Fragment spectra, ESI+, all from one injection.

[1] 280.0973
50-100%: 264.0652 [C16H10NO3+ loss of CH4]
10-50%: 280.0968 [precursor] 265.0731 [C16H11NO3+•] 236.0704 [C15H10NO2+ loss of C2H4O] 219.0677 [C15H9NO+•]
0-10%: 251.0571 250.0492 248.0706 [C16H10NO2+ loss of CH4O] 247.0617 237.0756 235.0624
Annotation: Ion C17H14NO3+, likely [M+H]+ of C17H13NO3; structure open. (p = 0.94). Observed at 550 s.
Candidates for C17H13NO3 [M+H]+, with the chance of each: Aristolactam BII, COc1cc2c3c(cc4ccccc4c3c1OC)N=C2O 0.22 | COc1cc2ccnc3c2c(c1OC)-c1cc(O)ccc1-3 0.07 | COc1cc2ccnc3c2c(c1OC)-c1c(O)cccc1-3 0.04 | something else 0.67

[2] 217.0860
50-100%: 129.0695 [C10H9+ loss of C3H4O3]
10-50%: 187.0754 [C12H11O2+ loss of CH2O] 157.0646 [C11H9O+ loss of C2H4O2] 141.0696 [C11H9+ loss of C2H4O3] 131.0853 [C10H11+ loss of C3H2O3] 115.0539 [C9H7+]
0-10%: 199.0754 [C13H11O2+ loss of H2O] 186.0676 172.0519 169.0648 [C12H9O+ loss of CH4O2] 159.0803 [C11H11O+ loss of C2H2O2] 131.0489 128.0618 91.0539 [C7H7+]
Annotation: Ion formula C13H13O3+; adduct and structure open. (p = 1.00). Observed at 540 s.
Candidates for C13H14O4 [M+H-H2O]+, with the chance of each: OCC1C(CO)C2c3cc4c(cc3C12)OCO4 0.12 | C=C1COCC1C(O)c1ccc2c(c1)OCO2 0.07 | C=C1COC(c2ccc3c(c2)OCO3)C1CO 0.06 | OC1c2cc3c(cc2CC2COCC21)OCO3 (in silico) 0.04 | something else 0.71

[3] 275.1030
50-100%: 81.0331 [C5H5O+]
10-50%: 178.0496 [C9H8NO3+ loss of C5H7NO] 150.0545 [C8H8NO2+]
0-10%: 134.0594 132.0435 122.0597 [C7H8NO+] 110.0230 [C5H4NO2+] 94.0648
Annotation: Ion C14H15N2O4+, likely [M+H]+ of C14H14N2O4; structure open. (p = 0.90). Observed at 528 s.

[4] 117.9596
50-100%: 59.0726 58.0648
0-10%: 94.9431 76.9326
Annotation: Unassigned. Observed at 552 s.

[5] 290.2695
50-100%: 242.2478 [C15H32NO+ loss of CH4O2] 88.0752 [C4H10NO+]
10-50%: 290.2693 [precursor] 122.0807 [C4H12NO3+] 118.0858 [C5H12NO2+] 74.0596 [C3H8NO+] 58.0648 [C3H8N+] 57.0696 [C4H9+]
0-10%: 272.2576 104.0701 86.0596 [C4H8NO+] 71.0851 [C5H11+] 68.0491 60.0440 [C2H6NO+]
Annotation: Ion formula C16H36NO3+; adduct and structure open. Likely class: Organonitrogen compounds. (p = 0.99). Observed at 546 s.

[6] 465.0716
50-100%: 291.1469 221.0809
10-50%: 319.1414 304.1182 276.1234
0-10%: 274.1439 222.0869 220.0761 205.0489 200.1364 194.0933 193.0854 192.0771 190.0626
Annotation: No annotation. Observed at 509 s.

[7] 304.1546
50-100%: 221.0810 [C12H13O4+ loss of C5H9N] 190.0625 [C11H10O3+•]
10-50%: 206.0575 [C11H10O4+•] 193.0860 [C11H13O3+] 191.0340 [C10H7O4+] 162.0675 [C10H10O2+•] 110.0600 [C6H8NO+]
0-10%: 191.0702 [C11H11O3+] 189.0548 [C11H9O3+] 178.0627 163.0390 [C9H7O3+] 147.0441 [C9H7O2+] 82.0650 [C5H8N+] 82.0287
Annotation: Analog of Cinoctramide (COc1cc(C=CC(=O)N2CCCCCCC2)cc(OC)c1OC); mass difference -30.0470, -C2H6. Ion C17H22NO4+, neutral C17H21NO4. The link is tentative. Observed at 537 s.

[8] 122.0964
50-100%: 122.0960 [precursor]
10-50%: 95.0487 79.0538 [C6H7+ loss of C2H5N]
0-10%: 107.0726 [C7H9N+•] 106.0647 [C7H8N+ loss of CH4] 104.0490 96.0440 94.0648 [C6H8N+ loss of C2H4] 81.0695 [C6H9+ loss of C2H3N] 77.0383 [C6H5+ loss of C2H7N] 67.0539 [C5H7+ loss of C3H5N] 65.0383 [C5H5+ loss of C3H7N] 56.9647 53.0383 [C4H5+ loss of C4H7N]
Annotation: Ion C8H12N+, likely [M+H]+ of C8H11N; structure open. Likely class: Pyridines and derivatives. (p = 0.93). Observed at 526 s.
Candidates for C8H11N [M+H]+, with the chance of each: 2,4,6-Trimethylpyridine, Cc1cc(C)nc(C)c1 0.51 | 2,3,6-trimethylpyridine, Cc1ccc(C)c(C)n1 0.06 | something else 0.43

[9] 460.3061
50-100%: 261.1847 [C17H25O2+] 95.0851 [C7H11+] 81.0695 [C6H9+]
10-50%: 177.0543 [C10H9O3+] 149.0958 [C10H13O+] 137.0593 [C8H9O2+] 135.0802 [C9H11O+] 133.1006 [C10H13+] 119.0853 [C9H11+] 107.0851 [C8H11+] 95.0488 [C6H7O+] 93.0695 [C7H9+] 85.0644 [C5H9O+] 79.0539 [C6H7+]
Annotation: Ion formula C27H42NO5+; adduct and structure open. (p = 1.00). Observed at 536 s.

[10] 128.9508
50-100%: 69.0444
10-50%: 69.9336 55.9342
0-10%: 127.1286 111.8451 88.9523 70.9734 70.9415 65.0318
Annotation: Unknown. Observed at 530 s.

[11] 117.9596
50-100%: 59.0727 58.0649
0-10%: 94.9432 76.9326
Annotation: Not annotated. Observed at 520 s.

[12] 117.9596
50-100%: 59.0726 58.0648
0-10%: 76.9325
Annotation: Unassigned. Observed at 545 s.

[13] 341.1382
50-100%: 135.0436 [C8H7O2+]
10-50%: 161.0594 [C10H9O2+] 149.0593 [C9H9O2+] 133.0644 [C9H9O+] 131.0487 [C9H7O+]
0-10%: 341.1373 [precursor] 187.0752 [C12H11O2+] 173.0591 [C11H9O2+] 145.0645 [C10H9O+] 134.0359 121.0644 [C8H9O+] 107.0485 [C7H7O+] 105.0694 [C8H9+] 103.0538 [C8H7+]
Annotation: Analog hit: Knemolic acid B | O=C(O)c1c(O)cccc1CCCCCCc1ccc2c(c1)OCO2 | [M+H-H2O]+ | delta +15.9949 | +O. Ion formula C20H21O5+. Reads as an extra oxygen (hydroxylated or oxidized form). The scaffold is a hypothesis. Observed at 518 s.

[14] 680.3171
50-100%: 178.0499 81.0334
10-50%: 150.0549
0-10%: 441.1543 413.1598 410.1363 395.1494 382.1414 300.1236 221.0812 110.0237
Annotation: No confident match or formula. Observed at 527 s.

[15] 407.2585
50-100%: 171.1165 [C13H15+] 159.1164 [C12H15+] 157.1006 [C12H13+] 151.0750 [C9H11O2+] 145.1008 [C11H13+] 143.0851 [C11H11+] 119.0851 [C9H11+] 107.0851 [C8H11+] 105.0694 [C8H9+] 95.0487 [C6H7O+] 93.0694 [C7H9+] 81.0695 [C6H9+]
10-50%: 199.1112 [C14H15O+] 165.0907 [C10H13O2+]
Annotation: Ion formula probably C27H35O3+. (p = 0.84). Observed at 511 s.

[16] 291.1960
50-100%: 151.0753 [C9H11O2+]
10-50%: 207.1384 191.1431 [C13H19O+] 189.1274 [C13H17O+] 123.0803 [C8H11O+] 111.0802 [C7H11O+] 107.0488 [C7H7O+] 95.0853 [C7H11+]
0-10%: 149.0960 [C10H13O+] 147.1168 [C11H15+] 133.1011 [C10H13+] 119.0855 [C9H11+] 107.0852 [C8H11+] 93.0695 [C7H9+]
Annotation: Ion formula C18H27O3+; adduct and structure open. (p = 0.97). Observed at 516 s.

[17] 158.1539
50-100%: 57.0698 [C4H9+]
10-50%: 102.0912 [C5H12NO+ loss of C4H8] 97.0074
0-10%: 158.1539 [precursor] 125.0023 106.9919 78.9969 75.9352 74.9373 74.0599
Annotation: Ion C9H20NO+, likely [M+H]+ of C9H19NO; structure open. (p = 0.92). Observed at 510 s.

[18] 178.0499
50-100%: 81.0331 [C5H5O+ loss of C4H3NO2] 53.0383 [C4H5+]
10-50%: 110.0232 [C5H4NO2+ loss of C4H4O] 82.0283 [C4H4NO+ loss of C5H4O2]
0-10%: 132.0439 122.0596 104.0490 [C7H6N+ loss of C2H2O3] 96.0440 95.0487 [C6H7O+ loss of C3HNO2] 94.0647 [C6H8N+ loss of C3O3] 80.0490 79.0538 55.0176 [C3H3O+]
Annotation: Ion formula C9H8NO3+; adduct and structure open. (p = 1.00). Observed at 527 s.

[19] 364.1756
50-100%: 221.0808 [C12H13O4+]
10-50%: 193.0858 [C11H13O3+] 190.0621 [C11H10O3+•]
0-10%: 342.8058 273.1752 228.0421 206.0571 191.0710 191.0331 [C10H7O4+] 178.0627 162.0678 147.0438
Annotation: Ion formula C19H26NO6+; adduct and structure open. (p = 0.99). Observed at 536 s.

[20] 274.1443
50-100%: 191.0699 [C11H11O3+ loss of C5H9N]
10-50%: 175.0387 [C10H7O3+ loss of C6H13N] 163.0750 [C10H11O2+] 147.0438 [C9H7O2+] 119.0488 [C8H7O+] 110.0597 [C6H8NO+]
0-10%: 207.0651 176.0469 148.0515 91.0538 [C7H7+] 84.9594 82.0648 [C5H8N+] 82.0284 [C4H4NO+] 67.0538
Annotation: Ion C16H20NO3+, likely [M+H]+ of C16H19NO3; structure open. Likely class: Cinnamic acids and derivatives. (p = 0.96). Observed at 518 s.
Candidates for C16H19NO3 [M+H]+, with the chance of each: COc1ccc(C=CC(=O)N2CC=CCC2)cc1OC (in silico) 0.19 | something else 0.81

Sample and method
Sample origin: Piper fimbriulatum
Study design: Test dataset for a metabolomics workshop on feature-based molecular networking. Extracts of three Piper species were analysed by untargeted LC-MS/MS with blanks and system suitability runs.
Run details: method: Orbitrap ID-X, LC-MS/MS
Data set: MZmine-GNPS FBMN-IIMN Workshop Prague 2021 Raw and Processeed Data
